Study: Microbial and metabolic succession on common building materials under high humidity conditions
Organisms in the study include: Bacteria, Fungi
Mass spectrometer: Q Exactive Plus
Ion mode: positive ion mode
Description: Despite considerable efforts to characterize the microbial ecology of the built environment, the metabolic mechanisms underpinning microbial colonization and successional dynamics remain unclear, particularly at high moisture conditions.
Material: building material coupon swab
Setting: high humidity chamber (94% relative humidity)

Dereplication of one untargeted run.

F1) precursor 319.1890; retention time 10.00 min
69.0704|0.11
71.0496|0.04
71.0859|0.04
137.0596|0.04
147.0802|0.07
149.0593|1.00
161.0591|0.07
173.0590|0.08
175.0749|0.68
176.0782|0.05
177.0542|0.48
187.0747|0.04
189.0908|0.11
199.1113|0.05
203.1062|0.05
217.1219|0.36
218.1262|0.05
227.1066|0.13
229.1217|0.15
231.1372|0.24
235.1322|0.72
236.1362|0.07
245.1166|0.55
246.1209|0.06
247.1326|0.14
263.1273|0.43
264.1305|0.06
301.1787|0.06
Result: C19H27O4+; most likely C19H26O4 as [M+H]+. No structure assigned.
Peak assignments: 69.0704: C5H9+; 71.0496: C4H7O+; 71.0859: C5H11+; 137.0596: C8H9O2+; 147.0802: C10H11O+; 149.0593: C9H9O2+; 161.0591: C10H9O2+; 173.0590: C11H9O2+; 175.0749: C11H11O2+; 177.0542: C10H9O3+; 187.0747: C12H11O2+; 189.0908: C12H13O2+; 199.1113: C14H15O+; 203.1062: C13H15O2+; 217.1219: C14H17O2+; 229.1217: C15H17O2+ (C4H10O2 lost); 231.1372: C15H19O2+ (C4H8O2 lost); 235.1322: C14H19O3+ (C5H8O lost); 245.1166: C15H17O3+ (C4H10O lost); 247.1326: C15H19O3+ (C4H8O lost); 263.1273: C15H19O4+ (C4H8 lost); 301.1787: C19H25O3+ (H2O lost)

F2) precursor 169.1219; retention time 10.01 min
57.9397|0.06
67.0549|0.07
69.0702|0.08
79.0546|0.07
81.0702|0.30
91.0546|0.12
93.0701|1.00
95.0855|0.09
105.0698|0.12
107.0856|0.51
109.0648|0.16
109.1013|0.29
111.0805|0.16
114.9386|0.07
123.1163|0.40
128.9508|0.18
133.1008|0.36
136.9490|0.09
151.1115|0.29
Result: C10H17O2+; most likely C10H16O2 as [M+H]+. No structure assigned.
Peak assignments: 67.0549: C5H7+; 69.0702: C5H9+; 79.0546: C6H7+ (C4H10O2 lost); 81.0702: C6H9+ (C4H8O2 lost); 91.0546: C7H7+ (C3H10O2 lost); 93.0701: C7H9+ (C3H8O2 lost); 95.0855: C7H11+ (C3H6O2 lost); 105.0698: C8H9+ (C2H8O2 lost); 107.0856: C8H11+ (C2H6O2 lost); 109.0648: C7H9O+ (C3H8O lost); 109.1013: C8H13+ (C2H4O2 lost); 111.0805: C7H11O+ (C3H6O lost); 123.1163: C9H15+ (CH2O2 lost); 133.1008: C10H13+ (2 H2O lost); 151.1115: C10H15O+ (H2O lost)

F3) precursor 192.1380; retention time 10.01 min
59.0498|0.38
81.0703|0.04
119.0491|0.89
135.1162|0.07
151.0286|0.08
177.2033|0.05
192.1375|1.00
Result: The ion is C12H18NO+.
Peak assignments: 59.0498: C3H7O+; 81.0703: C6H9+; 119.0491: C8H7O+ (C4H11N lost); 135.1162: C10H15+ (C2H3NO lost); 192.1375: precursor
